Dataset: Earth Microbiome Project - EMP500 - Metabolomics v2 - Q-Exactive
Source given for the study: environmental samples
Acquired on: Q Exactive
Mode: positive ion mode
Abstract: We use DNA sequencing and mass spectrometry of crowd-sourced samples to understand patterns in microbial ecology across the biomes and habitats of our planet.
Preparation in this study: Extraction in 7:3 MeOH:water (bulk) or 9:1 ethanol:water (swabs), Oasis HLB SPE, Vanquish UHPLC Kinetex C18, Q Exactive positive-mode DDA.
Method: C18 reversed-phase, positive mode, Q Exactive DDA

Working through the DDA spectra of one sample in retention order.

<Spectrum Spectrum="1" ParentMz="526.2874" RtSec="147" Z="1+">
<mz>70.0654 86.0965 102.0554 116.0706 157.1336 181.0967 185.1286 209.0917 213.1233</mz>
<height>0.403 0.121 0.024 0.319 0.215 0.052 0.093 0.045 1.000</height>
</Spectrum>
Ion formula C24H40N5O8+; adduct and structure open. Confidence 0.99.
Peak formulas, by exact mass: 70.0654 = C4H8N+; 86.0965 = C5H12N+; 116.0706 = C5H10NO2+; 157.1336 = C8H17N2O+; 181.0967 = C9H13N2O2+; 185.1286 = C9H17N2O2+; 209.0917 = C10H13N2O3+; 213.1233 = C10H17N2O3+

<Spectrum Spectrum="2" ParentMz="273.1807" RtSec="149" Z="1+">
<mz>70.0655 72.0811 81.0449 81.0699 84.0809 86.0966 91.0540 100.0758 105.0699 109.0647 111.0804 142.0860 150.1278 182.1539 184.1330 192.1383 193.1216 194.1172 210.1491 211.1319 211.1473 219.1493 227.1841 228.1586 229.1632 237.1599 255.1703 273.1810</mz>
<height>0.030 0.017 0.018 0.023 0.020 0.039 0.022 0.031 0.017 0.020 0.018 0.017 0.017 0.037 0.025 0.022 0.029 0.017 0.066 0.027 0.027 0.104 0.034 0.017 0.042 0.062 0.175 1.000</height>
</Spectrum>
Likely formula C13H24N2O4 ([M+H]+, ion C13H25N2O4+). Confidence 0.84.
Peak formulas, by exact mass: 70.0655 = C4H8N+; 72.0811 = C4H10N+; 81.0449 = C4H5N2+; 81.0699 = C6H9+; 84.0809 = C5H10N+; 86.0966 = C5H12N+; 91.0540 = C7H7+; 100.0758 = C5H10NO+; 105.0699 = C8H9+; 109.0647 = C7H9O+; 111.0804 = C7H11O+; 142.0860 = C7H12NO2+; 150.1278 = C10H16N+; 182.1539 = C11H20NO+ loss of C2H5NO3; 184.1330 = C10H18NO2+ loss of C3H7NO2; 192.1383 = C12H18NO+ loss of CH7NO3; 193.1216 = C12H17O2+ loss of CH8N2O2; 194.1172 = C11H16NO2+ loss of C2H9NO2; 210.1491 = C12H20NO2+ loss of CH5NO2; 219.1493 = C13H19N2O+ loss of 3 H2O; 228.1586 = C12H22NO3+ loss of CH3NO; 237.1599 = C13H21N2O2+ loss of 2 H2O; 255.1703 = C13H23N2O3+ loss of H2O; 273.1810 = C13H25N2O4+ (precursor)

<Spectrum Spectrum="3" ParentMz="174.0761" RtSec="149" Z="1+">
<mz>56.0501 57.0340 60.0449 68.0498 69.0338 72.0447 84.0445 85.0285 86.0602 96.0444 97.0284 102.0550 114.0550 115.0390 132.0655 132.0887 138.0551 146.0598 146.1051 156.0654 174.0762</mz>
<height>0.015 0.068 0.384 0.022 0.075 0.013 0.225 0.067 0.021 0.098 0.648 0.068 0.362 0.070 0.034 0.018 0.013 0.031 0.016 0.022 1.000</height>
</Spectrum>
Ion formula C7H12NO4+; adduct and structure open. Confidence 1.00.
Peak formulas, by exact mass: 57.0340 = C3H5O+; 60.0449 = C2H6NO+; 69.0338 = C4H5O+; 84.0445 = C4H6NO+ loss of C3H6O3; 85.0285 = C4H5O2+ loss of C3H7NO2; 96.0444 = C5H6NO+ loss of C2H6O3; 97.0284 = C5H5O2+ loss of C2H7NO2; 102.0550 = C4H8NO2+ loss of C3H4O2; 114.0550 = C5H8NO2+ loss of C2H4O2; 115.0390 = C5H7O3+ loss of C2H5NO; 132.0655 = C5H10NO3+ loss of C2H2O; 174.0762 = C7H12NO4+ (precursor)

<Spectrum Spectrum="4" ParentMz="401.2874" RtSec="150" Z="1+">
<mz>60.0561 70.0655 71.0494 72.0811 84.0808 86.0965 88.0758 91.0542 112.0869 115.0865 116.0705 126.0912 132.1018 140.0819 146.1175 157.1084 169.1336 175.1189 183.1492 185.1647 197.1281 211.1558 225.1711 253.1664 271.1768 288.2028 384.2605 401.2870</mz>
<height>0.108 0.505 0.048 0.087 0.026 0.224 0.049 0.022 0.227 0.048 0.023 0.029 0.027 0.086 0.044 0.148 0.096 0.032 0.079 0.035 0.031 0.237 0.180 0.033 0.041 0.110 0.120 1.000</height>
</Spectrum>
Likely formula C18H36N6O4 ([M+H]+, ion C18H37N6O4+). Class: Polypeptides. Confidence 0.96.
Peak formulas, by exact mass: 70.0655 = C4H8N+; 71.0494 = C4H7O+; 72.0811 = C4H10N+; 84.0808 = C5H10N+; 86.0965 = C5H12N+; 88.0758 = C4H10NO+; 91.0542 = C7H7+; 112.0869 = C5H10N3+; 115.0865 = C5H11N2O+; 116.0705 = C5H10NO2+; 126.0912 = C7H12NO+; 132.1018 = C6H14NO2+; 140.0819 = C6H10N3O+; 146.1175 = C7H16NO2+; 157.1084 = C6H13N4O+; 169.1336 = C9H17N2O+; 175.1189 = C6H15N4O2+; 183.1492 = C10H19N2O+; 185.1647 = C10H21N2O+; 197.1281 = C10H17N2O2+; 211.1558 = C10H19N4O+; 225.1711 = C11H21N4O+; 253.1664 = C12H21N4O2+; 271.1768 = C12H23N4O3+; 288.2028 = C12H26N5O3+; 384.2605 = C18H34N5O4+ loss of NH3; 401.2870 = C18H37N6O4+ (precursor)

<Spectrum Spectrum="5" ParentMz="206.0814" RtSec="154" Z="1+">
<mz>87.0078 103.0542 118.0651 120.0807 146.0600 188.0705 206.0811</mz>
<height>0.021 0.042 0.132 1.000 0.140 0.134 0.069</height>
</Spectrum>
Ion formula C11H12NO3+; adduct and structure open. Possibly formed in the source. Confidence 1.00.
Peak formulas, by exact mass: 103.0542 = C8H7+; 118.0651 = C8H8N+ loss of C3H4O3; 120.0807 = C8H10N+ loss of C3H2O3; 146.0600 = C9H8NO+ loss of C2H4O2; 188.0705 = C11H10NO2+ loss of H2O; 206.0811 = C11H12NO3+ (precursor)

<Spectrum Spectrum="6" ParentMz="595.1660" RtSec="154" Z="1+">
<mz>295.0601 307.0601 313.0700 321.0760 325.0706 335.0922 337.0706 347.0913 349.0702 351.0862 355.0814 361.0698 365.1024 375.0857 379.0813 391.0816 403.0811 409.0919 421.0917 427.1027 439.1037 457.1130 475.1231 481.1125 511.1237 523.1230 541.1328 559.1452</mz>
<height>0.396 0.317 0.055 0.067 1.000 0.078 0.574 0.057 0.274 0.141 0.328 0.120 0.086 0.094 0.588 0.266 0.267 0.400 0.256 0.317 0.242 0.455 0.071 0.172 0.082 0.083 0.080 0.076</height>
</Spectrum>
[M+H]+ of Vicenin 2 (C27H30O15); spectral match. C1(O)C(O)C(CO)OC(c2c(O)c(C3OC(CO)C(O)C(O)C3O)c(O)c3c(=O)cc(-c4ccc(O)cc4)oc23)C1O The spectrum does not separate it from 5,7-dihydroxy-3-(4-hydroxyphenyl)-6,8-bis[3,4,5-trihydroxy-6-(hydroxymethyl)oxan-2-yl]chromen-4-one (O=c1c(-c2ccc(O)cc2)coc2c(C3OC(CO)C(O)C(O)C3O)c(O)c(C3OC(CO)C(O)C(O)C3O)c(O)c12).
Peak formulas, by exact mass: 295.0601 = C17H11O5+; 307.0601 = C18H11O5+; 313.0700 = C17H13O6+; 325.0706 = C18H13O6+; 337.0706 = C19H13O6+; 355.0814 = C19H15O7+; 365.1024 = C21H17O6+; 427.1027 = C22H19O9+; 457.1130 = C23H21O10+; 481.1125 = C25H21O10+; 511.1237 = C26H23O11+ loss of CH8O4; 523.1230 = C27H23O11+ loss of H8O4; 541.1328 = C27H25O12+ loss of 3 H2O; 559.1452 = C27H27O13+ loss of 2 H2O

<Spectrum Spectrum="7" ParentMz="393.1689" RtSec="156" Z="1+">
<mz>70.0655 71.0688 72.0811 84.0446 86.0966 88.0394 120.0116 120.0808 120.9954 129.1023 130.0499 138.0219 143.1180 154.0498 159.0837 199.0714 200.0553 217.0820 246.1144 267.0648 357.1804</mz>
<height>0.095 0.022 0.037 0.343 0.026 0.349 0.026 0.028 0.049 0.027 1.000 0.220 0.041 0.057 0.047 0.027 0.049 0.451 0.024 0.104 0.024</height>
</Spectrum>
Likely formula C16H28N2O7S ([M+H]+, ion C16H29N2O7S+). Class: Carboxylic acids and derivatives. Confidence 0.97.
Peak formulas, by exact mass: 70.0655 = C4H8N+; 84.0446 = C4H6NO+; 88.0394 = C3H6NO2+; 120.9954 = C3H5O3S+; 130.0499 = C5H8NO3+; 138.0219 = C3H8NO3S+; 143.1180 = C7H15N2O+; 154.0498 = C7H8NO3+; 159.0837 = C8H15OS+; 200.0553 = C8H10NO5+; 217.0820 = C8H13N2O5+; 267.0648 = C8H15N2O6S+

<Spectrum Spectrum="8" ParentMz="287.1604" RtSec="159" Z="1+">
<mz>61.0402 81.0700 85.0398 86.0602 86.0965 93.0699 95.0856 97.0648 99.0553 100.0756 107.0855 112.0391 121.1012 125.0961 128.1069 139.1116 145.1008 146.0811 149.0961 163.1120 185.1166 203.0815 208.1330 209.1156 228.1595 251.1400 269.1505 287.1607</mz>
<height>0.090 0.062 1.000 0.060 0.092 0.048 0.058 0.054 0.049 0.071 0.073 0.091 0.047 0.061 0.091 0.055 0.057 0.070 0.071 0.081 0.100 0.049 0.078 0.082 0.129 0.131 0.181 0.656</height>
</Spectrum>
Ion formula probably C13H23N2O5+. Confidence 0.72.
Peak formulas, by exact mass: 81.0700 = C6H9+; 85.0398 = C3H5N2O+; 86.0602 = C4H8NO+; 86.0965 = C5H12N+; 93.0699 = C7H9+; 95.0856 = C7H11+; 97.0648 = C6H9O+; 99.0553 = C4H7N2O+; 100.0756 = C5H10NO+; 107.0855 = C8H11+; 112.0391 = C5H6NO2+; 125.0961 = C8H13O+; 128.1069 = C7H14NO+; 139.1116 = C9H15O+; 146.0811 = C6H12NO3+; 149.0961 = C10H13O+; 163.1120 = C11H15O+; 185.1166 = C10H17O3+; 203.0815 = C11H11N2O2+ loss of C2H12O3; 208.1330 = C12H18NO2+ loss of CH5NO3; 228.1595 = C12H22NO3+ loss of CHNO2; 251.1400 = C13H19N2O3+ loss of 2 H2O; 269.1505 = C13H21N2O4+ loss of H2O; 287.1607 = C13H23N2O5+ (precursor)

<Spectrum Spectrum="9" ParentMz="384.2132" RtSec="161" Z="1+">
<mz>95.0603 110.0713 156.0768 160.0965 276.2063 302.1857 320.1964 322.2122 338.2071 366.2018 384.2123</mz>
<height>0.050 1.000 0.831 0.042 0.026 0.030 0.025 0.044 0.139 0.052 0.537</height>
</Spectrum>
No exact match. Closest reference: 3-hydroxydecanoyl histidine, CCCCCCCC(O)CC(=O)NC(Cc1c[nH]cn1)C(=O)O ([M+H]+ 326.2074), shifted by +58.0055 (+C2H2O2). Likely C18H29N3O6, observed as [M+H]+. The formula is firmer than the structure.
Peak formulas, by exact mass: 95.0603 = C5H7N2+; 110.0713 = C5H8N3+; 156.0768 = C6H10N3O2+; 320.1964 = C17H26N3O3+ loss of CH2O2 + H2O; 338.2071 = C17H28N3O4+ loss of CH2O2; 366.2018 = C18H28N3O5+ loss of H2O; 384.2123 = C18H30N3O6+ (precursor)

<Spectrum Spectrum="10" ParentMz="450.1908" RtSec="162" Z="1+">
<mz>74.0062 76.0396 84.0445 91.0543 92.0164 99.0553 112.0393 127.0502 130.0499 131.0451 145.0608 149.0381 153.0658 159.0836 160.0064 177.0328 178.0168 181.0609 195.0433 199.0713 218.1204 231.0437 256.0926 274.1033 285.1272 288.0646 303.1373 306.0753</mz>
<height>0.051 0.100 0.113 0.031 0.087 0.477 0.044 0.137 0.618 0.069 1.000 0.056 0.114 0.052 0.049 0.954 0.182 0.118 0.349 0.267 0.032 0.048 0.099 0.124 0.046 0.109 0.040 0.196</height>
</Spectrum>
Likely formula C18H31N3O8S ([M+H]+, ion C18H32N3O8S+). Class: Carboxylic acids and derivatives. Confidence 0.97.
Peak formulas, by exact mass: 74.0062 = C2H4NS+; 76.0396 = C2H6NO2+; 84.0445 = C4H6NO+; 92.0164 = C2H6NOS+; 99.0553 = C4H7N2O+; 112.0393 = C5H6NO2+; 127.0502 = C5H7N2O2+; 130.0499 = C5H8NO3+; 131.0451 = C4H7N2O3+; 145.0608 = C5H9N2O3+; 153.0658 = C7H9N2O2+; 159.0836 = C8H15OS+; 160.0064 = C5H6NO3S+; 178.0168 = C5H8NO4S+; 181.0609 = C8H9N2O3+; 199.0713 = C8H11N2O4+; 256.0926 = C10H14N3O5+; 274.1033 = C10H16N3O6+; 285.1272 = C13H21N2O3S+; 288.0646 = C10H14N3O5S+; 303.1373 = C13H23N2O4S+; 306.0753 = C10H16N3O6S+

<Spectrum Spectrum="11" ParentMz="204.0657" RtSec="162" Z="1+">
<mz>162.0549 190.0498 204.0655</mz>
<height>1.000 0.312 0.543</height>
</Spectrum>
Likely formula C11H9NO3 ([M+H]+, ion C11H10NO3+). Class: Quinolines and derivatives. Confidence 0.98.
Structure candidates for C11H9NO3 [M+H]+, most likely first: methyl 4-oxo-1H-quinoline-2-carboxylate, COC(=O)c1cc(=O)c2ccccc2[nH]1 0.25; none of these 0.75
Peak formulas, by exact mass: 162.0549 = C9H8NO2+ loss of C2H2O; 190.0498 = C10H8NO3+ loss of CH2; 204.0655 = C11H10NO3+ (precursor)

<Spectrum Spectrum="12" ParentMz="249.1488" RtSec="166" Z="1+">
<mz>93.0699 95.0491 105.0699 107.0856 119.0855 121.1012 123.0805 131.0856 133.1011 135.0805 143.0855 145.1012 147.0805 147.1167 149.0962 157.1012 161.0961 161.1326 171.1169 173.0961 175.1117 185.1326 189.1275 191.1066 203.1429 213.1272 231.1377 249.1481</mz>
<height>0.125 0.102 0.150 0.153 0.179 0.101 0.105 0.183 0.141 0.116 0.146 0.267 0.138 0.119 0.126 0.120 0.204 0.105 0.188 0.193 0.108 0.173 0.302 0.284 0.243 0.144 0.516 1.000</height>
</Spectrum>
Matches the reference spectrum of Dihydroartemisinin. Formula C15H24O5, ion [M+H-2H2O]+, structure CC1CCC2C(C)C(O)OC3OC4(C)CCC1C32OO4. (Lipids and lipid-like molecules > Prenol lipids).
Peak formulas, by exact mass: 93.0699 = C7H9+; 95.0491 = C6H7O+; 105.0699 = C8H9+; 107.0856 = C8H11+; 119.0855 = C9H11+; 123.0805 = C8H11O+; 135.0805 = C9H11O+; 143.0855 = C11H11+; 147.0805 = C10H11O+; 149.0962 = C10H13O+; 157.1012 = C12H13+ loss of C3H8O3; 161.0961 = C11H13O+ loss of C4H8O2; 161.1326 = C12H17+ loss of C3H4O3; 171.1169 = C13H15+ loss of C2H6O3; 173.0961 = C12H13O+ loss of C3H8O2; 175.1117 = C12H15O+ loss of C3H6O2; 185.1326 = C14H17+ loss of CH2O2 + H2O; 189.1275 = C13H17O+ loss of C2H4O2; 191.1066 = C12H15O2+ loss of C3H6O; 203.1429 = C14H19O+ loss of CH2O2; 213.1272 = C15H17O+ loss of 2 H2O; 231.1377 = C15H19O2+ loss of H2O; 249.1481 = C15H21O3+ (precursor)

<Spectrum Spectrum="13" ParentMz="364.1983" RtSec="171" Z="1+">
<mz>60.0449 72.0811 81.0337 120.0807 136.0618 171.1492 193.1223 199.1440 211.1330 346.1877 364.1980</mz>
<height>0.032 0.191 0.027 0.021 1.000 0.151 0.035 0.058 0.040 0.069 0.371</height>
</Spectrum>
Likely formula C17H25N5O4 ([M+H]+, ion C17H26N5O4+). Confidence 0.87.
Peak formulas, by exact mass: 72.0811 = C4H10N+; 136.0618 = C5H6N5+; 171.1492 = C9H19N2O+; 199.1440 = C10H19N2O2+; 346.1877 = C17H24N5O3+ loss of H2O; 364.1980 = C17H26N5O4+ (precursor)

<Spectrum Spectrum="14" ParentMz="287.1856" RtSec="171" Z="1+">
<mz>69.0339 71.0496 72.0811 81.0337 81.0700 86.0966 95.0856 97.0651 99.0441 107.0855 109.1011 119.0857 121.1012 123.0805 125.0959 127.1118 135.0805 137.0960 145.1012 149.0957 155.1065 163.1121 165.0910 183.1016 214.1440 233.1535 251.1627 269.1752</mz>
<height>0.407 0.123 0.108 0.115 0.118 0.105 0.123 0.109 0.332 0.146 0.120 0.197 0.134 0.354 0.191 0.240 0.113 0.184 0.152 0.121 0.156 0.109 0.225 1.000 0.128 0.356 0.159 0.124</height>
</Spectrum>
Formula C15H26O5 ([M+H]+), rings plus double bonds: 3. No structure assigned.
Peak formulas, by exact mass: 69.0339 = C4H5O+; 71.0496 = C4H7O+; 81.0337 = C5H5O+; 81.0700 = C6H9+; 95.0856 = C7H11+; 97.0651 = C6H9O+; 99.0441 = C5H7O2+; 107.0855 = C8H11+; 109.1011 = C8H13+; 119.0857 = C9H11+; 123.0805 = C8H11O+; 125.0959 = C8H13O+; 127.1118 = C8H15O+; 135.0805 = C9H11O+; 137.0960 = C9H13O+; 149.0957 = C10H13O+; 155.1065 = C9H15O2+; 183.1016 = C10H15O3+; 233.1535 = C15H21O2+ loss of 3 H2O; 269.1752 = C15H25O4+ loss of H2O

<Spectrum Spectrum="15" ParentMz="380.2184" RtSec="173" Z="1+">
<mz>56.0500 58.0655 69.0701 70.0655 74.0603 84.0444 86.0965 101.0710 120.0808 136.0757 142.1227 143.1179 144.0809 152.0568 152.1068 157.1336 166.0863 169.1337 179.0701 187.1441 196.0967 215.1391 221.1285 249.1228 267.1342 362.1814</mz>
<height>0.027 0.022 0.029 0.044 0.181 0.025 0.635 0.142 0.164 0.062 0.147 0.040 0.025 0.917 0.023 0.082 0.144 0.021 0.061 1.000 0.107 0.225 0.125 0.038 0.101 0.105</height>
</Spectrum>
Likely formula C19H29N3O5 ([M+H]+, ion C19H30N3O5+). Class: Polypeptides. Confidence 0.99.
Structure candidates for C19H29N3O5 [M+H]+, most likely first: Ile-Thr-Phe, CCC(C)C(N)C(=O)NC(C(=O)NC(Cc1ccccc1)C(=O)O)C(C)O 0.49; none of these 0.51
Peak formulas, by exact mass: 70.0655 = C4H8N+; 74.0603 = C3H8NO+; 86.0965 = C5H12N+; 101.0710 = C4H9N2O+; 120.0808 = C8H10N+; 136.0757 = C8H10NO+; 142.1227 = C8H16NO+; 157.1336 = C8H17N2O+; 166.0863 = C9H12NO2+; 179.0701 = C10H11O3+; 187.1441 = C9H19N2O2+; 196.0967 = C10H14NO3+; 215.1391 = C10H19N2O3+; 221.1285 = C12H17N2O2+; 267.1342 = C13H19N2O4+

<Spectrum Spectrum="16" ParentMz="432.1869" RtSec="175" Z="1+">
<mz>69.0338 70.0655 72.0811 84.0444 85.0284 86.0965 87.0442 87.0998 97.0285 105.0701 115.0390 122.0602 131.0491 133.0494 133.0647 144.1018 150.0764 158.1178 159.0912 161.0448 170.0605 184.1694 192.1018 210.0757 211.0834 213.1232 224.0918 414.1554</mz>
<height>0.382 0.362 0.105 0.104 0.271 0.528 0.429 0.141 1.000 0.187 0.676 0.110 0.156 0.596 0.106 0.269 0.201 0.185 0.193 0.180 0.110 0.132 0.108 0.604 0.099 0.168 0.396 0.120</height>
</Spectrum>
Ion formula C19H30NO10+; adduct and structure open. Confidence 0.97.
Peak formulas, by exact mass: 69.0338 = C4H5O+; 85.0284 = C4H5O2+; 87.0442 = C4H7O2+; 97.0285 = C5H5O2+; 105.0701 = C8H9+; 115.0390 = C5H7O3+; 131.0491 = C9H7O+; 133.0494 = C5H9O4+; 133.0647 = C9H9O+; 150.0764 = C5H12NO4+; 158.1178 = C8H16NO2+; 161.0448 = C6H9O5+; 170.0605 = C11H8NO+; 184.1694 = C11H22NO+; 192.1018 = C11H14NO2+; 210.0757 = C10H12NO4+; 224.0918 = C11H14NO4+

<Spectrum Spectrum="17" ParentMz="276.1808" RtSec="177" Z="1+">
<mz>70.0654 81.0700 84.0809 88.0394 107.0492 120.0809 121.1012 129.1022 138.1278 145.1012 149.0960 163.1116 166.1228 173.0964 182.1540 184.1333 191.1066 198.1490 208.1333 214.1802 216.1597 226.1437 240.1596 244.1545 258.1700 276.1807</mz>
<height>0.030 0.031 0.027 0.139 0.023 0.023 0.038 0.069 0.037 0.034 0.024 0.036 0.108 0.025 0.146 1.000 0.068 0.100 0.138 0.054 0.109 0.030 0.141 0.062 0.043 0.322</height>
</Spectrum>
Likely formula C13H25NO5 ([M+H]+, ion C13H26NO5+). Confidence 0.95.
Peak formulas, by exact mass: 88.0394 = C3H6NO2+; 166.1228 = C10H16NO+; 182.1540 = C11H20NO+ loss of C2H6O4; 184.1333 = C10H18NO2+ loss of C3H8O3; 191.1066 = C12H15O2+ loss of CH11NO3; 198.1490 = C11H20NO2+ loss of C2H6O3; 208.1333 = C12H18NO2+ loss of CH8O3; 214.1802 = C12H24NO2+ loss of CH2O3; 216.1597 = C11H22NO3+ loss of C2H4O2; 240.1596 = C13H22NO3+ loss of 2 H2O; 244.1545 = C12H22NO4+ loss of CH4O; 258.1700 = C13H24NO4+ loss of H2O; 276.1807 = C13H26NO5+ (precursor)

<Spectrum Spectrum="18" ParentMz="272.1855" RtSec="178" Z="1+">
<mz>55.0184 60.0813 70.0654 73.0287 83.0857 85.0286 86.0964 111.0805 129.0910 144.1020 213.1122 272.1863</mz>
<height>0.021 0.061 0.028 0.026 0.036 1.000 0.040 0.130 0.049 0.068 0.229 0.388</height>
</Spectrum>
acylcarnitine; CAR 7:1; C14H25NO4; [M+H]+.
Peak formulas, by exact mass: 60.0813 = C3H10N+; 85.0286 = C4H5O2+; 111.0805 = C7H11O+; 129.0910 = C7H13O2+; 144.1020 = C7H14NO2+; 213.1122 = C11H17O4+ loss of C3H9N; 272.1863 = C14H26NO4+ (precursor)

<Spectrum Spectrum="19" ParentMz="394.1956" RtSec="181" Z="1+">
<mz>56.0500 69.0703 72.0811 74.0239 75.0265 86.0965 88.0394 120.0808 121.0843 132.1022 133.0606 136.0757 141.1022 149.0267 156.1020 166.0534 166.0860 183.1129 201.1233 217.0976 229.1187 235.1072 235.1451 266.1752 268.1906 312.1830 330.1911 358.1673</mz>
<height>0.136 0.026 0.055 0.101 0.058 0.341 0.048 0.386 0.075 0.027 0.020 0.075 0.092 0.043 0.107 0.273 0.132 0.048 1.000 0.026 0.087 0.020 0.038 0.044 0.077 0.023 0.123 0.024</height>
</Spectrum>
Likely formula C19H27N3O6 ([M+H]+, ion C19H28N3O6+). Confidence 0.94.
Structure candidates for C19H27N3O6 [M+H]+, most likely first: Asp-Ile-Phe, CCC(C)C(NC(=O)C(N)CC(=O)O)C(=O)NC(Cc1ccccc1)C(=O)O 0.52; Asp-Leu-Phe, CC(C)CC(NC(=O)C(N)CC(=O)O)C(=O)NC(Cc1ccccc1)C(=O)O 0.07; none of these 0.41
Peak formulas, by exact mass: 56.0500 = C3H6N+; 72.0811 = C4H10N+; 74.0239 = C2H4NO2+; 86.0965 = C5H12N+; 88.0394 = C3H6NO2+; 120.0808 = C8H10N+; 136.0757 = C8H10NO+; 141.1022 = C7H13N2O+; 156.1020 = C8H14NO2+; 166.0534 = C11H6N2+•; 166.0860 = C9H12NO2+; 183.1129 = C9H15N2O2+; 201.1233 = C9H17N2O3+; 229.1187 = C10H17N2O4+; 266.1752 = C15H24NO3+; 268.1906 = C15H26NO3+

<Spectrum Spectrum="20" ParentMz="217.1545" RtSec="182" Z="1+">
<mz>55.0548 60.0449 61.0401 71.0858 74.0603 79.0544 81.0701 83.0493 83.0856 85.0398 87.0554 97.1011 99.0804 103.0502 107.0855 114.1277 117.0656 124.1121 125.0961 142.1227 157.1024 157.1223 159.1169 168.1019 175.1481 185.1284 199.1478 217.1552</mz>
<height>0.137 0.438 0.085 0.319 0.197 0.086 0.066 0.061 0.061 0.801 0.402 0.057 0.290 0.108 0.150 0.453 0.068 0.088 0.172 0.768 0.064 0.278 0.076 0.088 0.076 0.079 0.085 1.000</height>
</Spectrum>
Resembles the [M+NH4]+ spectrum of prima-1 (O=C1C2CCN(CC2)C1(CO)CO, m/z 203.1390); the precursor differs by +CH2. Formula C10H17NO3, [M+NH4]+. Probably one more CH2 (methylated form or homolog); the site is not known. Treat the relationship as a lead only.
Peak formulas, by exact mass: 55.0548 = C4H7+; 60.0449 = C2H6NO+; 71.0858 = C5H11+; 74.0603 = C3H8NO+; 79.0544 = C6H7+; 81.0701 = C6H9+; 83.0493 = C5H7O+; 83.0856 = C6H11+; 85.0398 = C3H5N2O+; 87.0554 = C3H7N2O+; 97.1011 = C7H13+; 99.0804 = C6H11O+; 103.0502 = C3H7N2O2+; 107.0855 = C8H11+; 114.1277 = C7H16N+; 124.1121 = C8H14N+ loss of C2H7NO3; 125.0961 = C8H13O+ loss of C2H8N2O2; 142.1227 = C8H16NO+ loss of C2H5NO2; 157.1223 = C9H17O2+ loss of CH4N2O; 168.1019 = C9H14NO2+ loss of CH7NO; 185.1284 = C9H17N2O2+ loss of CH4O; 217.1552 = C10H21N2O3+ (precursor)

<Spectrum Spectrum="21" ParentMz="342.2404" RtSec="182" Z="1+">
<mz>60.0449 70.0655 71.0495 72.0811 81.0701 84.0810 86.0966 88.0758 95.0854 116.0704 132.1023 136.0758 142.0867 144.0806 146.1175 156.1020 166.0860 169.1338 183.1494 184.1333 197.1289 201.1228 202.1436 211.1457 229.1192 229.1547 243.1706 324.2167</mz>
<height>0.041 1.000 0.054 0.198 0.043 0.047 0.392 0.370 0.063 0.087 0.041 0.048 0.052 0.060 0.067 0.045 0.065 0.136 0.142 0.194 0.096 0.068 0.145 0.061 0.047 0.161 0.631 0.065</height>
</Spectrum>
Likely formula C17H31N3O4 ([M+H]+, ion C17H32N3O4+). Confidence 0.93.
Peak formulas, by exact mass: 60.0449 = C2H6NO+; 70.0655 = C4H8N+; 71.0495 = C4H7O+; 72.0811 = C4H10N+; 81.0701 = C6H9+; 84.0810 = C5H10N+; 86.0966 = C5H12N+; 88.0758 = C4H10NO+; 95.0854 = C7H11+; 116.0704 = C5H10NO2+; 132.1023 = C6H14NO2+; 136.0758 = C8H10NO+; 142.0867 = C7H12NO2+; 144.0806 = C10H10N+; 146.1175 = C7H16NO2+; 156.1020 = C8H14NO2+; 166.0860 = C9H12NO2+; 169.1338 = C9H17N2O+; 183.1494 = C10H19N2O+; 184.1333 = C10H18NO2+; 197.1289 = C10H17N2O2+; 201.1228 = C9H17N2O3+; 202.1436 = C10H20NO3+; 229.1192 = C10H17N2O4+; 229.1547 = C11H21N2O3+; 243.1706 = C12H23N2O3+ loss of C5H9NO

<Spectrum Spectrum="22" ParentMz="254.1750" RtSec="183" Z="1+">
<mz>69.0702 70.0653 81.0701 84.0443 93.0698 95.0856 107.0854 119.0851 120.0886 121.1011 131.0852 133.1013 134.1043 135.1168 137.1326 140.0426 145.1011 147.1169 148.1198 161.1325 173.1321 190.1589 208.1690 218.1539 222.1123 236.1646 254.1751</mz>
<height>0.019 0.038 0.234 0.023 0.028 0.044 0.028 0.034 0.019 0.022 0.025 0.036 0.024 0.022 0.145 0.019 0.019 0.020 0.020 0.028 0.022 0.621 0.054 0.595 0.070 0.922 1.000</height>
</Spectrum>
Likely formula C14H23NO3 ([M+H]+, ion C14H24NO3+). Confidence 0.78.
Peak formulas, by exact mass: 70.0653 = C4H8N+; 81.0701 = C6H9+; 95.0856 = C7H11+; 137.1326 = C10H17+; 190.1589 = C13H20N+ loss of CH2O2 + H2O; 208.1690 = C13H22NO+ loss of CH2O2; 218.1539 = C14H20NO+ loss of 2 H2O; 236.1646 = C14H22NO2+ loss of H2O; 254.1751 = C14H24NO3+ (precursor)
